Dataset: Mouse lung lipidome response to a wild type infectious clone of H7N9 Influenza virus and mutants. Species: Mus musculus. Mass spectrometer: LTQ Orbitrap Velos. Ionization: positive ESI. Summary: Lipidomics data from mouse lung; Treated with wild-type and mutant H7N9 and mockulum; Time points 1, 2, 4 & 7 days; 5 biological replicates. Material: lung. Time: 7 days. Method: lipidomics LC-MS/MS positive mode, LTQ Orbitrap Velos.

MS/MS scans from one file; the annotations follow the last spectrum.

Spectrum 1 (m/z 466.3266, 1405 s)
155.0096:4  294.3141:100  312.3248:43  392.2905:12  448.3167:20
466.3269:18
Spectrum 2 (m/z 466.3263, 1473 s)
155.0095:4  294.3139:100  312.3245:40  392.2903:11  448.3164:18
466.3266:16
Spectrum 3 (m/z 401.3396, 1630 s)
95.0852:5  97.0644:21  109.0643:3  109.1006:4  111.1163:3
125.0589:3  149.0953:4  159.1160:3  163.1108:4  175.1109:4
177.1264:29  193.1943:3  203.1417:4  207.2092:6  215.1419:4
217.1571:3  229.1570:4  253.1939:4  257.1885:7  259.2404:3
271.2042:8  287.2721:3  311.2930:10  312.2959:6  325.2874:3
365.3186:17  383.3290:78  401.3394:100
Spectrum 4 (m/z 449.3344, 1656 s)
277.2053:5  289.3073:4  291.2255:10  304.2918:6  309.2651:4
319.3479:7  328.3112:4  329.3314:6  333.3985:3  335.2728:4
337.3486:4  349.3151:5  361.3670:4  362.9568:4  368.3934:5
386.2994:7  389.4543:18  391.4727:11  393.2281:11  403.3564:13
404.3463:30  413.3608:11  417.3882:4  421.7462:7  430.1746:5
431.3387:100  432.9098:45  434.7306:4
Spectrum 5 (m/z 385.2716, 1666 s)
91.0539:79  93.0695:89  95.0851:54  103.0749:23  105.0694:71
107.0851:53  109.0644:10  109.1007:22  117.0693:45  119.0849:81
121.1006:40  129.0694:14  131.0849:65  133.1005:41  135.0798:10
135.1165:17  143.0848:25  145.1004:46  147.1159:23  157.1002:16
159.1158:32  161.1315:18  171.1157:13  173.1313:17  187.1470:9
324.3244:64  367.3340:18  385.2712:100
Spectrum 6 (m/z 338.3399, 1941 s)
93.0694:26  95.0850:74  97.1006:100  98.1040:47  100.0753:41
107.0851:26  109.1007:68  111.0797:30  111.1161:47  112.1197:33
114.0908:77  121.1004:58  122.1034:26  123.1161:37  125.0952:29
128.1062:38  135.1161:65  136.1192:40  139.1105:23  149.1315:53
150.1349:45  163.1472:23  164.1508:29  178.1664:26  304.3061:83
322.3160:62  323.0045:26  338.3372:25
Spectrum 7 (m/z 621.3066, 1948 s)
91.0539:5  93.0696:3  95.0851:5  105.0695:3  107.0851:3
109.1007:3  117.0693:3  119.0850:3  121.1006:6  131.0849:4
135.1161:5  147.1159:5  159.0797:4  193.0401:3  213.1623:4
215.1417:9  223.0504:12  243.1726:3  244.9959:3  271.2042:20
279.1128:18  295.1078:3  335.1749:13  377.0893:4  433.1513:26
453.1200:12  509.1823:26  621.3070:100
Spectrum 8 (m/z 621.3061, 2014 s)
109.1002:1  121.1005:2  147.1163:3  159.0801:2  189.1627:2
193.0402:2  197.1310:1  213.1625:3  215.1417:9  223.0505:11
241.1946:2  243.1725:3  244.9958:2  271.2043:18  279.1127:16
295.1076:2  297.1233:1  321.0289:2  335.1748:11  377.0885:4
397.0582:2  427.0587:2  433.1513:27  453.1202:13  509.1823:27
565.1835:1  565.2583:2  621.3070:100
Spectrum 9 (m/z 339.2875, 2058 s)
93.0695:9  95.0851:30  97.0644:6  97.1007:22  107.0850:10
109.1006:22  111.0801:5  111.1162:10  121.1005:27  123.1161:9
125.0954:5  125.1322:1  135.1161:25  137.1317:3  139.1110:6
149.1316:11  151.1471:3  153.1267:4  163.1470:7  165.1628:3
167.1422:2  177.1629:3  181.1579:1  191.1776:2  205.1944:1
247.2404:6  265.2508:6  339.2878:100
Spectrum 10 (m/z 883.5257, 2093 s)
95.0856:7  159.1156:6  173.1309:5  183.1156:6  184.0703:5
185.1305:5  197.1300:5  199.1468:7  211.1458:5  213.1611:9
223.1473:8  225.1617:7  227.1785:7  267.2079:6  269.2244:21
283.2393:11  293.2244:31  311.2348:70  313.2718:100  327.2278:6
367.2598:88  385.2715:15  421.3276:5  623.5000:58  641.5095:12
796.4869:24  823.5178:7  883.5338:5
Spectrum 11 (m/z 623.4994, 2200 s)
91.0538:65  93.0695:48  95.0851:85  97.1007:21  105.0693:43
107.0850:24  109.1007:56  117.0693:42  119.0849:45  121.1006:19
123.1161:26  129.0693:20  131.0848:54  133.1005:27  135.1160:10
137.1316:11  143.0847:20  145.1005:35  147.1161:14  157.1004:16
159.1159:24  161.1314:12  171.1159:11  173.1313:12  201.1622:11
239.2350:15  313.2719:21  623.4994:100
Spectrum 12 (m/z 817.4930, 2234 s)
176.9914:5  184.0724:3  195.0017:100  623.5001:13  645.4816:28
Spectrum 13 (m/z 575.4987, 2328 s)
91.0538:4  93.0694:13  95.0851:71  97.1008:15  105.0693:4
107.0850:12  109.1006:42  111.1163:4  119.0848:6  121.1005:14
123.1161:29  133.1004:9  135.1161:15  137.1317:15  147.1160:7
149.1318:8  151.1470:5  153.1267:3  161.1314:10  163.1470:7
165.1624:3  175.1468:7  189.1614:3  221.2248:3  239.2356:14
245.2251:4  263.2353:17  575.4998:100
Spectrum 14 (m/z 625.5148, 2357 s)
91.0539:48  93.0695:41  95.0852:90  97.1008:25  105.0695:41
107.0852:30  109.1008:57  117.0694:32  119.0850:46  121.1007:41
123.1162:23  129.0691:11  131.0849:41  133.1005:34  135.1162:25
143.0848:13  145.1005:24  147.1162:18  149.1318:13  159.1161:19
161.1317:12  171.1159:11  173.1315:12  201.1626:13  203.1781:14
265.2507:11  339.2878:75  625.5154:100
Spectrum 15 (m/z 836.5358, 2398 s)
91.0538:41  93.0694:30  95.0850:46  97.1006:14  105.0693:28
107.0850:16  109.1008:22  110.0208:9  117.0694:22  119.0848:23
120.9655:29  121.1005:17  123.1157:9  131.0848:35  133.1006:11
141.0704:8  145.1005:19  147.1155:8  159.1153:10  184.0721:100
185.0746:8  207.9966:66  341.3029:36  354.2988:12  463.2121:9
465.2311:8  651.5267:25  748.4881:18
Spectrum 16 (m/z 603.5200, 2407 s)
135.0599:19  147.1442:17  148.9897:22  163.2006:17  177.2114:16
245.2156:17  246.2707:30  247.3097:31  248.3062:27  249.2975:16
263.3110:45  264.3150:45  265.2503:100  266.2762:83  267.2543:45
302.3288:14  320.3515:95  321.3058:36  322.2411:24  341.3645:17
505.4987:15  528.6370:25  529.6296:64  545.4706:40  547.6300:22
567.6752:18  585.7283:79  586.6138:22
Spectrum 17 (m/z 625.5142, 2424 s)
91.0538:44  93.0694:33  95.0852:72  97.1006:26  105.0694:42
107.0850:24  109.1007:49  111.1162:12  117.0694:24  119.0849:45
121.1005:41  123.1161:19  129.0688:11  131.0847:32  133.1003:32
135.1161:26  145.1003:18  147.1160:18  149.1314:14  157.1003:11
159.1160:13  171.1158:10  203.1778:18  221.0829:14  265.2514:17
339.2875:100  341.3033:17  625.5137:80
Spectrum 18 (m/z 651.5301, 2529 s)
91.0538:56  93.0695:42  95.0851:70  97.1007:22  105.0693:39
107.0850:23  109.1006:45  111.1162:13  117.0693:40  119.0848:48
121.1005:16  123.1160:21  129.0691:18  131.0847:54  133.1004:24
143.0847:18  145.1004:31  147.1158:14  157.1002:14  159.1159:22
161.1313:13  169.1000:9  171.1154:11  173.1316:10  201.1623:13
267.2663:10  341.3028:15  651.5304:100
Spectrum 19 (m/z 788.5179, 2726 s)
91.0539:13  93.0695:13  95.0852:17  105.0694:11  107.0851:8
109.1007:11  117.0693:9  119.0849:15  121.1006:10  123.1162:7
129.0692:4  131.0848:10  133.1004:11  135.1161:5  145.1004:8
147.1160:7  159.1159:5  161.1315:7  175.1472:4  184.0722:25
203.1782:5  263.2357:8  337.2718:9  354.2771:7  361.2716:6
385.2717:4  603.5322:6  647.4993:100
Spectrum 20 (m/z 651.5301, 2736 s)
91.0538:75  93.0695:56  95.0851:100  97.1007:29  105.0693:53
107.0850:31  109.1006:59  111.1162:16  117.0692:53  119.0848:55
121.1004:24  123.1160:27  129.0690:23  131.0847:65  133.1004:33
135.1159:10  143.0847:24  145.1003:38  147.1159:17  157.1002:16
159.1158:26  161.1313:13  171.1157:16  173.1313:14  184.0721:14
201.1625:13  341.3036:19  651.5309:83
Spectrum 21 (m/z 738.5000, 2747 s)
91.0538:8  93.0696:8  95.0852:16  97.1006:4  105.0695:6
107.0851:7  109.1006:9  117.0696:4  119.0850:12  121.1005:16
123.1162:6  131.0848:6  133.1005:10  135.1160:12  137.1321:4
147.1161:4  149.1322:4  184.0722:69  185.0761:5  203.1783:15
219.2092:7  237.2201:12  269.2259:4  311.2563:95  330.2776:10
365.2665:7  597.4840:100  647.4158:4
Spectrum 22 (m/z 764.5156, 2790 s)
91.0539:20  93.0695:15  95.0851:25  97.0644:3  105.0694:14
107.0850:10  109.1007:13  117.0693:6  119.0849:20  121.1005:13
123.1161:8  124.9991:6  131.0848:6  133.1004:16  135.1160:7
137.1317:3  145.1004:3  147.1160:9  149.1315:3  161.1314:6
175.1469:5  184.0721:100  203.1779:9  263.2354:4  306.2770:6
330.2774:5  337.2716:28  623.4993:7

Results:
1 (466.3266): Ion C23H49NO6P+, likely [M+H]+ of C23H48NO6P; structure open. Class: Glycerophospholipids.
Peak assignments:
155.0096 C3H8O5P+
294.3141 C20H40N+
312.3248 C20H42NO+
392.2905 C20H43NO4P+
448.3167 C23H47NO5P+
466.3269 C23H49NO6P+ (precursor)
2 (466.3263): Ion C23H49NO6P+, likely [M+H]+ of C23H48NO6P; structure open. Class: Glycerophospholipids.
Peak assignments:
294.3139 C20H40N+
312.3245 C20H42NO+
392.2903 C20H43NO4P+
448.3164 C23H47NO5P+
466.3266 C23H49NO6P+ (precursor)
3 (401.3396): [M+H]+ of C27H44O2. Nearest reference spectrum 7-alpha-hydroxy-4-cholesten-3-one, CC(C)CCCC(C)C1CCC2C3C(O)CC4=CC(=O)CCC4(C)C3CCC12C; the fit is partial, so an isomer is as likely. Could also be 7alpha-Hydroxy-4-cholesten-3-one (CC(C)CCCC(C)C1CCC2C3C(O)C=C4CC(=O)CCC4(C)C3CCC12C). (Lipids and lipid-like molecules > Steroids and steroid derivatives).
Peak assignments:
95.0852 C7H11+
97.0644 C6H9O+
109.1006 C8H13+
111.1163 C8H15+
125.0589 C7H9O2+
149.0953 C10H13O+
163.1108 C11H15O+
175.1109 C12H15O+
177.1264 C12H17O+
193.1943 C14H25+
203.1417 C14H19O+
207.2092 C15H27+
217.1571 C15H21O+
229.1570 C16H21O+
257.1885 C18H25O+
271.2042 C19H27O+
287.2721 C21H35+
325.2874 C24H37+
365.3186 C27H41+
383.3290 C27H43O+
401.3394 C27H45O2+ (precursor)
4 (449.3344): No annotation.
5 (385.2716): Ion formula C25H37O3+; adduct and structure open.
Peak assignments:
91.0539 C7H7+
93.0695 C7H9+
95.0851 C7H11+
103.0749 C5H11O2+
105.0694 C8H9+
107.0851 C8H11+
109.0644 C7H9O+
109.1007 C8H13+
117.0693 C9H9+
119.0849 C9H11+
121.1006 C9H13+
129.0694 C10H9+
131.0849 C10H11+
133.1005 C10H13+
135.0798 C9H11O+
135.1165 C10H15+
143.0848 C11H11+
145.1004 C11H13+
147.1159 C11H15+
157.1002 C12H13+
159.1158 C12H15+
161.1315 C12H17+
171.1157 C13H15+
173.1313 C13H17+
187.1470 C14H19+
385.2712 C25H37O3+ (precursor)
6 (338.3399): Ion C22H44NO+, likely [M+H]+ of C22H43NO; structure open.
Peak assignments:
93.0694 C7H9+
95.0850 C7H11+
97.1006 C7H13+
100.0753 C5H10NO+
107.0851 C8H11+
109.1007 C8H13+
111.0797 C7H11O+
111.1161 C8H15+
114.0908 C6H12NO+
121.1004 C9H13+
123.1161 C9H15+
125.0952 C8H13O+
128.1062 C7H14NO+
135.1161 C10H15+
139.1105 C9H15O+
149.1315 C11H17+
163.1472 C12H19+
338.3372 C22H44NO+ (precursor)
7 (621.3066): Ion C33H51O7P2+, likely [M+H]+ of C33H50O7P2; structure open. Class: Benzene and substituted derivatives.
Peak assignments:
91.0539 C7H7+
93.0696 C7H9+
95.0851 C7H11+
105.0695 C8H9+
107.0851 C8H11+
109.1007 C8H13+
117.0693 C9H9+
119.0850 C9H11+
121.1006 C9H13+
131.0849 C10H11+
135.1161 C10H15+
147.1159 C11H15+
159.0797 C11H11O+
213.1623 C16H21+
215.1417 C15H19O+
223.0504 C11H12O3P+
243.1726 C17H23O+
244.9959 C5H11O7P2+
271.2042 C19H27O+
279.1128 C15H20O3P+
295.1078 C15H20O4P+
335.1749 C19H28O3P+
377.0893 C15H23O7P2+
433.1513 C19H31O7P2+
453.1200 C21H27O7P2+
509.1823 C25H35O7P2+
621.3070 C33H51O7P2+ (precursor)
Possible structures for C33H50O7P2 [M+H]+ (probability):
CC(C)(C)c1ccc(OP2OCC3(CO2)COP(=O)(Oc2ccc(C(C)(C)C)cc2C(C)(C)C)OC3)c(C(C)(C)C)c1: 30%
CC(C)(C)c1ccc(OP2(=O)OCC3(CO2)COP(=O)(c2ccc(C(C)(C)C)cc2C(C)(C)C)OC3)c(C(C)(C)C)c1 (in silico): 4%
something else: 66%
8 (621.3061): Ion C33H51O7P2+, likely [M+H]+ of C33H50O7P2; structure open. Class: Benzene and substituted derivatives.
Peak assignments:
109.1002 C8H13+
121.1005 C9H13+
147.1163 C11H15+
159.0801 C11H11O+
189.1627 C14H21+
197.1310 C15H17+
213.1625 C16H21+
215.1417 C15H19O+
223.0505 C11H12O3P+
241.1946 C18H25+
243.1725 C17H23O+
244.9958 C5H11O7P2+
271.2043 C19H27O+
279.1127 C15H20O3P+
295.1076 C15H20O4P+
297.1233 C15H22O4P+
321.0289 C18H10O4P+
335.1748 C19H28O3P+
377.0885 C15H23O7P2+
397.0582 C17H19O7P2+
433.1513 C19H31O7P2+
453.1202 C21H27O7P2+
509.1823 C25H35O7P2+
621.3070 C33H51O7P2+ (precursor)
Possible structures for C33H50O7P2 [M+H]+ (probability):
CC(C)(C)c1ccc(OP2OCC3(CO2)COP(=O)(Oc2ccc(C(C)(C)C)cc2C(C)(C)C)OC3)c(C(C)(C)C)c1: 30%
CC(C)(C)c1ccc(OP2(=O)OCC3(CO2)COP(=O)(c2ccc(C(C)(C)C)cc2C(C)(C)C)OC3)c(C(C)(C)C)c1 (in silico): 4%
something else: 66%
9 (339.2875): Ion formula C21H39O3+; adduct and structure open.
Peak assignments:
93.0695 C7H9+
95.0851 C7H11+
97.0644 C6H9O+
97.1007 C7H13+
107.0850 C8H11+
109.1006 C8H13+
111.0801 C7H11O+
111.1162 C8H15+
121.1005 C9H13+
123.1161 C9H15+
125.0954 C8H13O+
125.1322 C9H17+
135.1161 C10H15+
137.1317 C10H17+
139.1110 C9H15O+
149.1316 C11H17+
151.1471 C11H19+
153.1267 C10H17O+
163.1470 C12H19+
165.1628 C12H21+
167.1422 C11H19O+
177.1629 C13H21+
191.1776 C14H23+
247.2404 C18H31+
265.2508 C18H33O+
339.2878 C21H39O3+ (precursor)
10 (883.5257): Lipid PI 38:6 (C47H79O13P, [M+H]+); chains and positions are not fixed.
Peak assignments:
95.0856 C7H11+
159.1156 C12H15+
173.1309 C13H17+
183.1156 C14H15+
197.1300 C8H22O3P+
199.1468 C15H19+
223.1473 C17H19+
225.1617 C17H21+
227.1785 C17H23+
267.2079 C13H32O3P+
269.2244 C20H29+
283.2393 C21H31+
293.2244 C22H29+
311.2348 C22H31O+
313.2718 C19H37O3+
327.2278 C15H36O5P+
385.2715 C25H37O3+
421.3276 C26H45O4+
796.4869 C43H73O11P+•
883.5338 C47H80O13P+ (precursor)
11 (623.4994): Ion C41H67O4+, likely [M+H-H2O]+ of C41H68O5; structure open.
Peak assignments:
91.0538 C7H7+
93.0695 C7H9+
95.0851 C7H11+
97.1007 C7H13+
105.0693 C8H9+
107.0850 C8H11+
109.1007 C8H13+
117.0693 C9H9+
119.0849 C9H11+
121.1006 C9H13+
123.1161 C9H15+
129.0693 C10H9+
131.0848 C10H11+
133.1005 C10H13+
135.1160 C10H15+
137.1316 C10H17+
143.0847 C11H11+
145.1005 C11H13+
147.1161 C11H15+
157.1004 C12H13+
159.1159 C12H15+
161.1314 C12H17+
171.1159 C13H15+
173.1313 C13H17+
201.1622 C15H21+
239.2350 C16H31O+
313.2719 C19H37O3+
623.4994 C41H67O4+ (precursor)
12 (817.4930): Best ion formula, uncertain: C44H75NaO10P+.
Peak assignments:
176.9914 C3H7NaO5P+
195.0017 C3H9NaO6P+
13 (575.4987): Ion formula C37H67O4+; adduct and structure open. Class: Glycerolipids.
Peak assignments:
91.0538 C7H7+
93.0694 C7H9+
95.0851 C7H11+
97.1008 C7H13+
105.0693 C8H9+
107.0850 C8H11+
109.1006 C8H13+
111.1163 C8H15+
119.0848 C9H11+
121.1005 C9H13+
123.1161 C9H15+
133.1004 C10H13+
135.1161 C10H15+
137.1317 C10H17+
147.1160 C11H15+
149.1318 C11H17+
151.1470 C11H19+
153.1267 C10H17O+
161.1314 C12H17+
163.1470 C12H19+
165.1624 C12H21+
175.1468 C13H19+
221.2248 C16H29+
239.2356 C16H31O+
245.2251 C18H29+
263.2353 C18H31O+
575.4998 C37H67O4+ (precursor)
14 (625.5148): Ion C41H69O4+, likely [M+H-H2O]+ of C41H70O5; structure open. Class: Glycerolipids.
Peak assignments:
91.0539 C7H7+
93.0695 C7H9+
95.0852 C7H11+
97.1008 C7H13+
105.0695 C8H9+
107.0852 C8H11+
109.1008 C8H13+
117.0694 C9H9+
119.0850 C9H11+
121.1007 C9H13+
123.1162 C9H15+
129.0691 C10H9+
131.0849 C10H11+
133.1005 C10H13+
135.1162 C10H15+
143.0848 C11H11+
145.1005 C11H13+
147.1162 C11H15+
149.1318 C11H17+
159.1161 C12H15+
161.1317 C12H17+
171.1159 C13H15+
173.1315 C13H17+
201.1626 C15H21+
203.1781 C15H23+
265.2507 C18H33O+
339.2878 C21H39O3+
625.5154 C41H69O4+ (precursor)
15 (836.5358): Lipid PS 40:6 (C46H78NO10P, [M+H]+); chains and positions are not fixed.
Peak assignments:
91.0538 C7H7+
93.0694 C7H9+
95.0850 C7H11+
97.1006 C7H13+
105.0693 C8H9+
107.0850 C8H11+
109.1008 C8H13+
117.0694 C9H9+
119.0848 C9H11+
121.1005 C9H13+
123.1157 C9H15+
131.0848 C10H11+
133.1006 C10H13+
145.1005 C11H13+
147.1155 C11H15+
159.1153 C12H15+
184.0721 C5H15NO4P+
341.3029 C21H41O3+
354.2988 C21H40NO3+
748.4881 C42H71NO8P+
16 (603.5200): No confident match or formula.
17 (625.5142): Ion C41H69O4+, likely [M+H-H2O]+ of C41H70O5; structure open. Class: Glycerolipids.
Peak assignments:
91.0538 C7H7+
93.0694 C7H9+
95.0852 C7H11+
97.1006 C7H13+
105.0694 C8H9+
107.0850 C8H11+
109.1007 C8H13+
111.1162 C8H15+
117.0694 C9H9+
119.0849 C9H11+
121.1005 C9H13+
123.1161 C9H15+
129.0688 C10H9+
131.0847 C10H11+
133.1003 C10H13+
135.1161 C10H15+
145.1003 C11H13+
147.1160 C11H15+
149.1314 C11H17+
157.1003 C12H13+
159.1160 C12H15+
171.1158 C13H15+
203.1778 C15H23+
265.2514 C18H33O+
339.2875 C21H39O3+
341.3033 C21H41O3+
625.5137 C41H69O4+ (precursor)
18 (651.5301): Ion C43H71O4+, likely [M+H-H2O]+ of C43H72O5; structure open. Class: Glycerolipids.
Peak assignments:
91.0538 C7H7+
93.0695 C7H9+
95.0851 C7H11+
97.1007 C7H13+
105.0693 C8H9+
107.0850 C8H11+
109.1006 C8H13+
111.1162 C8H15+
117.0693 C9H9+
119.0848 C9H11+
121.1005 C9H13+
123.1160 C9H15+
129.0691 C10H9+
131.0847 C10H11+
133.1004 C10H13+
143.0847 C11H11+
145.1004 C11H13+
147.1158 C11H15+
157.1002 C12H13+
159.1159 C12H15+
161.1313 C12H17+
169.1000 C13H13+
171.1154 C13H15+
173.1316 C13H17+
201.1623 C15H21+
267.2663 C18H35O+
341.3028 C21H41O3+
651.5304 C43H71O4+ (precursor)
19 (788.5179): Ion formula C45H75NO8P+; adduct and structure open. Class: Glycerophospholipids.
Peak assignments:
91.0539 C7H7+
93.0695 C7H9+
95.0852 C7H11+
105.0694 C8H9+
107.0851 C8H11+
109.1007 C8H13+
117.0693 C9H9+
119.0849 C9H11+
121.1006 C9H13+
123.1162 C9H15+
129.0692 C10H9+
131.0848 C10H11+
133.1004 C10H13+
135.1161 C10H15+
145.1004 C11H13+
147.1160 C11H15+
159.1159 C12H15+
161.1315 C12H17+
184.0722 C5H15NO4P+
203.1782 C15H23+
263.2357 C18H31O+
337.2718 C21H37O3+
354.2771 C24H36NO+
361.2716 C23H37O3+
385.2717 C25H37O3+
603.5322 C39H71O4+
647.4993 C43H67O4+
20 (651.5301): Ion C43H71O4+, likely [M+H-H2O]+ of C43H72O5; structure open.
Peak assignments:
91.0538 C7H7+
93.0695 C7H9+
95.0851 C7H11+
97.1007 C7H13+
105.0693 C8H9+
107.0850 C8H11+
109.1006 C8H13+
111.1162 C8H15+
117.0692 C9H9+
119.0848 C9H11+
121.1004 C9H13+
123.1160 C9H15+
129.0690 C10H9+
131.0847 C10H11+
133.1004 C10H13+
135.1159 C10H15+
143.0847 C11H11+
145.1003 C11H13+
147.1159 C11H15+
157.1002 C12H13+
159.1158 C12H15+
161.1313 C12H17+
171.1157 C13H15+
173.1313 C13H17+
184.0721 C9H12O4+•
201.1625 C15H21+
341.3036 C21H41O3+
651.5309 C43H71O4+ (precursor)
21 (738.5000): Ion formula C41H73NO8P+; adduct and structure open.
Peak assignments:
91.0538 C7H7+
93.0696 C7H9+
95.0852 C7H11+
97.1006 C7H13+
105.0695 C8H9+
107.0851 C8H11+
109.1006 C8H13+
117.0696 C9H9+
119.0850 C9H11+
121.1005 C9H13+
123.1162 C9H15+
131.0848 C10H11+
133.1005 C10H13+
135.1160 C10H15+
137.1321 C10H17+
147.1161 C11H15+
149.1322 C11H17+
184.0722 C5H15NO4P+
203.1783 C15H23+
219.2092 C16H27+
237.2201 C16H29O+
311.2563 C19H35O3+
330.2776 C22H36NO+
365.2665 C22H37O4+
597.4840 C39H65O4+
22 (764.5156): Ion formula C43H75NO8P+; adduct and structure open. Class: Glycerophospholipids.
Peak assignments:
91.0539 C7H7+
93.0695 C7H9+
95.0851 C7H11+
105.0694 C8H9+
107.0850 C8H11+
109.1007 C8H13+
117.0693 C9H9+
119.0849 C9H11+
121.1005 C9H13+
123.1161 C9H15+
124.9991 C2H6O4P+
131.0848 C10H11+
133.1004 C10H13+
135.1160 C10H15+
147.1160 C11H15+
161.1314 C12H17+
175.1469 C13H19+
184.0721 C5H15NO4P+
203.1779 C15H23+
263.2354 C18H31O+
306.2770 C20H36NO+
330.2774 C22H36NO+
337.2716 C21H37O3+
623.4993 C41H67O4+
